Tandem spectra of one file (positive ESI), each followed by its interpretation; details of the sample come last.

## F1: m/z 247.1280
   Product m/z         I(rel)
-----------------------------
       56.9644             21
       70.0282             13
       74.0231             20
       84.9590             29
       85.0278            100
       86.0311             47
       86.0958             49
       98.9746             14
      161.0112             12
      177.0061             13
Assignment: Ion C10H19N2O5+, likely [M+H]+ of C10H18N2O5; structure open. (p = 0.97). Observed at 6.9 min.

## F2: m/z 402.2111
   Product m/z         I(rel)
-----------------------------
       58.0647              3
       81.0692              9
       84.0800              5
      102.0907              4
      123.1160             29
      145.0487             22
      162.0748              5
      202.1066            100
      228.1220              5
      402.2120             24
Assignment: Peaks explained: 202.1066 C9H16NO4+, 145.0487 C6H9O4+, 123.1160 C9H15+, 81.0692 C6H9+. Ion C19H32NO8+, likely [M+H]+ of C19H31NO8; structure open. (p = 0.98). Observed at 7.0 min.
Candidates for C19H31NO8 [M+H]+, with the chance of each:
CC1(C)CC(OC(=O)CCC(=O)O)CC(C)(C)N1CCOC(=O)CCC(=O)O (in silico) 0.22
not listed 0.78

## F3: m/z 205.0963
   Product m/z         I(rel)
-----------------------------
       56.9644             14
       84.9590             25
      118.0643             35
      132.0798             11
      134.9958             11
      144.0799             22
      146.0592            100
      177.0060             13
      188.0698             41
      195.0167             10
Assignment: Losses: H3N (ammonia) to 188.0698. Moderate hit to Tryptophan, NC(Cc1c[nH]c2ccccc12)C(=O)O; C11H12N2O2 as [M+H]+. The formula is firmer than the structure. Observed at 7.0 min.

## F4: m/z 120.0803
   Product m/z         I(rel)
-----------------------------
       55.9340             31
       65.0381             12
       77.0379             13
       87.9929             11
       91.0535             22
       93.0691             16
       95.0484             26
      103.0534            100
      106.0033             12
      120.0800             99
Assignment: The ion is C8H10N+. (p = 0.99). Observed at 7.1 min.

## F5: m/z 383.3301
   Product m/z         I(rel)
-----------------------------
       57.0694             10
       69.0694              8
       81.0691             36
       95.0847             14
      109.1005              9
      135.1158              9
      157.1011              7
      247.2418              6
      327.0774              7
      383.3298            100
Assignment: The ion is C27H43O+. (p = 1.00). Observed at 7.1 min.

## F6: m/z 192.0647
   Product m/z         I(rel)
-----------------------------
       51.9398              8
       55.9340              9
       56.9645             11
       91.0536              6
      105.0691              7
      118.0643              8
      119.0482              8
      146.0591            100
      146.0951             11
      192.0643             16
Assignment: Ion C10H10NO3+, likely [M+H]+ of C10H9NO3; structure open. (p = 0.96). Observed at 7.3 min.
Candidates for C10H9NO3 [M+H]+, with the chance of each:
5-hydroxyindole-3-acetic acid, O=C(O)Cc1c[nH]c2ccc(O)cc12 0.23
not listed 0.77

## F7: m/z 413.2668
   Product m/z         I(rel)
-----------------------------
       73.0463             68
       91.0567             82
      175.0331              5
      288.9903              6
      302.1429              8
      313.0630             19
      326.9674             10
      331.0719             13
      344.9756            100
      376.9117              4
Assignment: Not annotated. Observed at 7.4 min.

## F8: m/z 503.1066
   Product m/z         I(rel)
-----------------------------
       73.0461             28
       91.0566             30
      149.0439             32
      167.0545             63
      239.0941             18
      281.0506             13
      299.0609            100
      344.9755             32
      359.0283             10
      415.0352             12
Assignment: Unknown. Observed at 7.4 min.

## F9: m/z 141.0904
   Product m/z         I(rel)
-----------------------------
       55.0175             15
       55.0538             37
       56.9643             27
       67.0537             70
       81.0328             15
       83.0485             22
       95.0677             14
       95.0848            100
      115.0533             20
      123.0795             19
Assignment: Assigned ions: 95.0848 C7H11+, 67.0537 C5H7+, 55.0538 C4H7+. Ion C8H13O2+, likely [M+H]+ of C8H12O2; structure open. (p = 0.93). Observed at 7.4 min.

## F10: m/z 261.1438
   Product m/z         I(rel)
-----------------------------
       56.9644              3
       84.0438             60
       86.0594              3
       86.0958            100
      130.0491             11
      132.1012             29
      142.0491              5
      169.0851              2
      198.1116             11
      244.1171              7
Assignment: Losses: H3N (ammonia) to 244.1171. Diagnostic: 86.0958 leucine/isoleucine immonium. Level 2: gamma-Glutamylleucine | C11H20N2O5 | [M+H]+ | CC(C)CC(N=C(O)CCC(N)C(=O)O)C(=O)O Regioisomers cannot be ruled out by MS2. Observed at 7.4 min.

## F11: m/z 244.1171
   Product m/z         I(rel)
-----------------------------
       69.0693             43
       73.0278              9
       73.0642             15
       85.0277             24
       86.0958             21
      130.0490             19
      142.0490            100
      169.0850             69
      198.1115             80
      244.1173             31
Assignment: Ion C11H18NO5+, likely [M+H]+ of C11H17NO5; structure open. (p = 0.84). Observed at 7.4 min.
Candidates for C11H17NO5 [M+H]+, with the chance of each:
CC(C)CC(C(=O)O)N1CC(C(=O)O)CC1=O 0.37
CCC(C)C(C(=O)O)N1CC(C(=O)O)CC1=O 0.05
not listed 0.58

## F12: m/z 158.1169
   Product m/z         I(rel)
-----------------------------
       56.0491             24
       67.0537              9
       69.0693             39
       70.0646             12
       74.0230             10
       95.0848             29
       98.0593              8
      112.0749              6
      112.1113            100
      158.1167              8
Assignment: Peaks explained: 112.1113 C7H14N+, 95.0848 C7H11+, 69.0693 C5H9+, 56.0491 C3H6N+. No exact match. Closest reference: 2-amino-3-hydroxynonanoic acid, CCCCCCC(O)C(N)C(=O)O ([M+H-H2O]+ 172.1332), shifted by -14.0157 (-CH2). That gives C8H16NO2+. Treat the relationship as a lead only. Observed at 7.5 min.

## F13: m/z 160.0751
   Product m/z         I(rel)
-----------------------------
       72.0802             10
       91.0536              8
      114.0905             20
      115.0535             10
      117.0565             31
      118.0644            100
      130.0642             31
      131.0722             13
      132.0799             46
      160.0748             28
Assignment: Ion C10H10NO+, likely [M+H]+ of C10H9NO; structure open. (p = 0.97). Observed at 7.5 min.
Candidates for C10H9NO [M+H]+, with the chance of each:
Indole-3-acetaldehyde, O=CCc1c[nH]c2ccccc12 0.37
not listed 0.63

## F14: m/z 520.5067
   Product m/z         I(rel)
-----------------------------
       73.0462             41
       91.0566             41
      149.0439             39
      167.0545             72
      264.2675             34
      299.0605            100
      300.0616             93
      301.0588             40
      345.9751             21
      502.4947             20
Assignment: Fragments are those of a ceramide. Mass fits Cer 18:1;O2/16:0, C34H67NO3, as [M+H-H2O]+. Observed at 7.6 min.

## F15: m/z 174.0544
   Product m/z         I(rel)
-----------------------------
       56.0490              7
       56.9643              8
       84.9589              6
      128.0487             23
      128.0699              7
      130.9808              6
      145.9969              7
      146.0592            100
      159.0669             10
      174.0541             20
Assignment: Ion C10H8NO2+, likely [M+H]+ of C10H7NO2; structure open. (p = 0.98). Observed at 7.9 min.

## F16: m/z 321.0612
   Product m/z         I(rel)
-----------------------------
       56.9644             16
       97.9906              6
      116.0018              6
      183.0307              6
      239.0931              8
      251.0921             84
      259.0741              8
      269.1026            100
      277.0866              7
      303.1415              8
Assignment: No confident match or formula. Observed at 7.9 min.

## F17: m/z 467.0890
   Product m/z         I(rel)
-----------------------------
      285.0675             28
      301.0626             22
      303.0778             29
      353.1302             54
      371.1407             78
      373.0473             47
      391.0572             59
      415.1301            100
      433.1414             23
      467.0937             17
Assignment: Unknown. Observed at 7.9 min.

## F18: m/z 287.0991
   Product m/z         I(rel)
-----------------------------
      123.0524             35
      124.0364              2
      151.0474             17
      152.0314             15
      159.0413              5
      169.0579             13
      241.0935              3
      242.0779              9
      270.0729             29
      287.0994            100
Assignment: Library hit: Phenylacetylglutamine; C13H16N2O4; [M+Na]+; NC(=O)CCC(NC(=O)Cc1ccccc1)C(=O)O. Observed at 7.9 min.

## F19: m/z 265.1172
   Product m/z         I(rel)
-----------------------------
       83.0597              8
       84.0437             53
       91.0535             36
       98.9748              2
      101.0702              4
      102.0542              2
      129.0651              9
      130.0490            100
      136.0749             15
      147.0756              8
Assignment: [M+H]+, C13H16N2O4, NC(=O)CCC(NC(=O)Cc1ccccc1)C(=O)O, Phenylacetylglutamine [level 2]. Observed at 7.9 min.

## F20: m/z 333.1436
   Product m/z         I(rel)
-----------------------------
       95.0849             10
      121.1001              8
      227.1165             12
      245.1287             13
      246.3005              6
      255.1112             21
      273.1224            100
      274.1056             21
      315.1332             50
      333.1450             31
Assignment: Peaks explained: 274.1056 C15H16NO4+, 273.1224 C15H17N2O3+, 255.1112 C15H15N2O2+. The ion is C17H21N2O5+. (p = 0.99). Observed at 8.2 min.
Candidates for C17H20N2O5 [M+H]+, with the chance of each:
CC1=C(CCC(=O)O)C(=O)NC1=Cc1[nH]cc(CCC(=O)O)c1C (in silico) 0.06
CCC1=C(C)C(=O)NC1=Cc1[nH]c(C(=O)O)c(CCC(=O)O)c1C 0.05
not listed 0.89

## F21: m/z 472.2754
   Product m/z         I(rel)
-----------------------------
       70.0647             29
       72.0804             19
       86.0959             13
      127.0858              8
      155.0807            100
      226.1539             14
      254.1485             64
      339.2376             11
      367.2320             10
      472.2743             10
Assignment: Main product ions: 254.1485 C12H20N3O3+, 226.1539 C11H20N3O2+, 155.0807 C7H11N2O2+, 86.0959 C5H12N+, 72.0804 C4H10N+, 70.0647 C4H8N+. Ion C21H38N5O7+, likely [M+H]+ of C21H37N5O7; structure open. (p = 0.99). Observed at 8.2 min.
Candidates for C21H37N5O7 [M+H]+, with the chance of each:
CCC(C)C(NC(=O)C(NC(=O)CNC(=O)C1CCCN1)C(C)C)C(=O)NC(CO)C(=O)O (in silico) 0.10
CC(C)CC(NC(=O)C(NC(=O)CNC(=O)C1CCCN1)C(C)C)C(=O)NC(CO)C(=O)O (in silico) 0.04
not listed 0.86

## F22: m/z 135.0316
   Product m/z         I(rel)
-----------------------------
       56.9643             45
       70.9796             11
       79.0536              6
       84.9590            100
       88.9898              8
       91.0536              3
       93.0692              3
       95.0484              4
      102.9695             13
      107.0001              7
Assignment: Not annotated. Observed at 8.2 min.

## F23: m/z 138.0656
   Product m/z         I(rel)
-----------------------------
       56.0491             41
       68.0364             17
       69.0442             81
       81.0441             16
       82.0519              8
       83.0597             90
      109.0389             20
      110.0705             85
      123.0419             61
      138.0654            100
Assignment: The ion is C6H8N3O+. (p = 1.00). Observed at 8.4 min.

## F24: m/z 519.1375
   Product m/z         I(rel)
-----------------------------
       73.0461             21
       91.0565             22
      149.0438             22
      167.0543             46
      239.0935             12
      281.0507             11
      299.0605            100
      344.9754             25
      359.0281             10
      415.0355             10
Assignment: No annotation. Observed at 8.7 min.

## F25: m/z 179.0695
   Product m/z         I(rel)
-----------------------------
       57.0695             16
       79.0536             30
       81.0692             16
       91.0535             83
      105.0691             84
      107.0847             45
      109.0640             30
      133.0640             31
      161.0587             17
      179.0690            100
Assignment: The ion is C10H11O3+. (p = 1.00). Observed at 8.9 min.

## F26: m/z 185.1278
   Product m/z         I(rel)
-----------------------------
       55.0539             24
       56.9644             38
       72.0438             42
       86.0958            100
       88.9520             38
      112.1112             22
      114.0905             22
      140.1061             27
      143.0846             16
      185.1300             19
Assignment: The ion is C9H17N2O2+. (p = 0.98). Observed at 9.0 min.
Candidates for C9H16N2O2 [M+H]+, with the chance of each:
3-methyl-6-(2-methylpropyl)piperazine-2,5-dione, CC(C)CC1NC(=O)C(C)NC1=O 0.11
3-[(2S)-Butan-2-yl]-6-methylpiperazine-2,5-dione, CCC(C)C1NC(=O)C(C)NC1=O 0.04
not listed 0.85

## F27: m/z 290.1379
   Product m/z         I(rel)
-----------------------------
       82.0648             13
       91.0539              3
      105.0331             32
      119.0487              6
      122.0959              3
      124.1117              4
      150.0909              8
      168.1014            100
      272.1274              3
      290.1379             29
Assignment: Benzoylecgonine, C16H19NO4, [M+H]+, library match (level 2). SMILES O=C(O)C1C(OC(=O)c2ccccc2)CC2CCC1N2C. Observed at 9.0 min.

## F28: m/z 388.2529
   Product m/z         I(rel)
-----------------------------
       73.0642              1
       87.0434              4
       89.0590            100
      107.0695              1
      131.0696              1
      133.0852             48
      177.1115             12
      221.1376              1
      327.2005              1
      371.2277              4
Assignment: [M+NH4]+ of C16H34O9: Octaethylene glycol, OCCOCCOCCOCCOCCOCCOCCOCCO. (p = 0.91). Observed at 9.2 min.
Candidates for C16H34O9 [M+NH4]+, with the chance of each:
Octaethylene glycol, OCCOCCOCCOCCOCCOCCOCCOCCO 0.91
not listed 0.09

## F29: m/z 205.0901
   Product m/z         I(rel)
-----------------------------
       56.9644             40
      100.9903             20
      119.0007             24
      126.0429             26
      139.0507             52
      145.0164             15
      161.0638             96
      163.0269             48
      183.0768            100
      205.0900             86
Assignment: Not annotated. Observed at 9.2 min.

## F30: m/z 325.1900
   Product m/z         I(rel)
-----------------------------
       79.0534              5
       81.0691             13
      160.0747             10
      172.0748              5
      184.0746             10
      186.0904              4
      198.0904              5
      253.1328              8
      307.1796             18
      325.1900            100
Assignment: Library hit: Quinidine; C20H24N2O2; [M+H]+; C=CC1CN2CCC1CC2C(O)c1ccnc2ccc(OC)cc12. Observed at 9.3 min.

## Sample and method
Sample origin: Homo sapiens
Instrument: Orbitrap Fusion Lumos
Preparation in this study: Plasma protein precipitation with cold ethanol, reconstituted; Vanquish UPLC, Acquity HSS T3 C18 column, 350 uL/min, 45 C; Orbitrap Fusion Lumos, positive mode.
Extract: cold ethanol protein precipitation
Method: C18 HSS T3, positive mode
Material: plasma (NIST RM 8231 suite)
Group: suite 1 material C
Study: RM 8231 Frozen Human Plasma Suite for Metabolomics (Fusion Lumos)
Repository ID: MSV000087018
